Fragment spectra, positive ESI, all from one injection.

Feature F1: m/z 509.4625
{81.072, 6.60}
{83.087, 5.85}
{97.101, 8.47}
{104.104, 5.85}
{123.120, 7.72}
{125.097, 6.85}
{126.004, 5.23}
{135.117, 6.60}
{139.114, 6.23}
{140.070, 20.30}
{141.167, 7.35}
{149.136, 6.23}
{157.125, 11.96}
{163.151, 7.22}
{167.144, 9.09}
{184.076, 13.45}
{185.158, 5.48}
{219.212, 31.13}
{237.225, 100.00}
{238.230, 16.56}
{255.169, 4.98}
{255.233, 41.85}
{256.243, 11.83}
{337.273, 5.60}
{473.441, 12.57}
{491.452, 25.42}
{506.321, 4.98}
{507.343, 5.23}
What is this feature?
Composition C32H61O4+; not identified further. Retention 7.0 min.
Peaks: 81.072 C6H9+; 83.087 C6H11+; 97.101 C7H13+; 125.097 C8H13O+; 135.117 C10H15+; 139.114 C9H15O+; 157.125 C9H17O2+; 167.144 C11H19O+; 219.212 C16H27+; 237.225 C16H29O+; 255.233 C16H31O2+; 337.273 C21H37O3+; 473.441 C32H57O2+ (loss of 2 H2O); 491.452 C32H59O3+ (loss of H2O)

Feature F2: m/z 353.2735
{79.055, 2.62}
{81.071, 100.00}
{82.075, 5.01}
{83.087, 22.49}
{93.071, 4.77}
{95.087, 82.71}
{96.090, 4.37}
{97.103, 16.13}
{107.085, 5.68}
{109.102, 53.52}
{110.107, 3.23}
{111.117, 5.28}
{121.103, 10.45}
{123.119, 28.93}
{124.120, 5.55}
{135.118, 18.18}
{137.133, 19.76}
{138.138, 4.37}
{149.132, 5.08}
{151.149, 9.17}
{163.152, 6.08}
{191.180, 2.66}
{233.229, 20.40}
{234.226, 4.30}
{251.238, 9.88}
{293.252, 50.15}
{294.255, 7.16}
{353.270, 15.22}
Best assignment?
Composition C21H37O4+; not identified further. Retention 6.9 min.
Peaks: 81.071 C6H9+; 83.087 C6H11+; 93.071 C7H9+; 95.087 C7H11+; 97.103 C7H13+; 107.085 C8H11+; 109.102 C8H13+; 111.117 C8H15+; 121.103 C9H13+; 123.119 C9H15+; 135.118 C10H15+; 137.133 C10H17+; 149.132 C11H17+; 151.149 C11H19+; 233.229 C17H29+; 251.238 C17H31O+; 293.252 C19H33O2+ (loss of C2H4O2); 353.270 C21H37O4+ precursor

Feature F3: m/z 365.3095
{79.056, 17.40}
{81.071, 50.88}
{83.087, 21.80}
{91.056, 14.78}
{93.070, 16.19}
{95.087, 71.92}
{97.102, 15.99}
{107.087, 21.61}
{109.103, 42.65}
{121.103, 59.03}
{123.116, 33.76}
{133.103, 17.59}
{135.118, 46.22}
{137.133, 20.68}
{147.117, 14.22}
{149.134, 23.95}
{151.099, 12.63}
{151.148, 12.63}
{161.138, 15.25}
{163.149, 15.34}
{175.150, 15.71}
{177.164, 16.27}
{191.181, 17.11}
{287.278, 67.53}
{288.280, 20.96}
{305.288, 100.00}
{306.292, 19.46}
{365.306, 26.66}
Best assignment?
Composition C23H41O3+; not identified further. Retention 7.1 min.
Peaks: 79.056 C6H7+; 81.071 C6H9+; 83.087 C6H11+; 91.056 C7H7+; 93.070 C7H9+; 95.087 C7H11+; 97.102 C7H13+; 107.087 C8H11+; 109.103 C8H13+; 121.103 C9H13+; 123.116 C9H15+; 133.103 C10H13+; 135.118 C10H15+; 137.133 C10H17+; 147.117 C11H15+; 149.134 C11H17+; 151.148 C11H19+; 163.149 C12H19+; 175.150 C13H19+; 177.164 C13H21+; 191.181 C14H23+; 287.278 C21H35+ (loss of C2H6O3); 305.288 C21H37O+ (loss of C2H4O2); 365.306 C23H41O3+ precursor

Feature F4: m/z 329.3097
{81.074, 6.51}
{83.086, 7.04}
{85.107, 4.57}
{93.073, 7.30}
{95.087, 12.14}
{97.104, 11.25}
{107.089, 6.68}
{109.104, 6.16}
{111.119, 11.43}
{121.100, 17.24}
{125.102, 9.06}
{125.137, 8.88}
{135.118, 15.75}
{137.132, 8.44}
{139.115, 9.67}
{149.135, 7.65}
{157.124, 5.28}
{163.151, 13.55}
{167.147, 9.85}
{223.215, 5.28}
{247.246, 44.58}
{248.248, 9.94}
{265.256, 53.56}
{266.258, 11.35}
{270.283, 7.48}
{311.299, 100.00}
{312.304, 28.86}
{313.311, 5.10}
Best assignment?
Ion C20H41O3+, likely [M+H]+ of C20H40O3; structure open. Class: Fatty Acyls. Retention 7.5 min.
Candidates for C20H40O3 [M+H]+, with the chance of each: 0.09 ethyl 12-hydroxyoctadecanoate, CCCCCCC(O)CCCCCCCCCCC(=O)OCC; 0.07 ethyl 10-hydroxyoctadecanoate, CCCCCCCCC(O)CCCCCCCCC(=O)OCC; 0.06 ethyl 9-hydroxyoctadecanoate, CCCCCCCCCC(O)CCCCCCCC(=O)OCC; 0.78 none of these
Peaks: 83.086 C6H11+; 95.087 C7H11+; 109.104 C8H13+; 111.119 C8H15+; 135.118 C10H15+; 137.132 C10H17+; 149.135 C11H17+; 157.124 C9H17O2+; 247.246 C18H31+ (loss of C2H10O3); 265.256 C18H33O+ (loss of C2H8O2); 311.299 C20H39O2+ (loss of H2O)

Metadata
Organism or sample type: Homo sapiens
Mass spectrometer: impact
Clinical group: healthy
Time: day 0
Material: feces
Method: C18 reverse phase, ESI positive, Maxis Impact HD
Extract: ethanol-water (9:1)
Data set: Malawi Legume Study
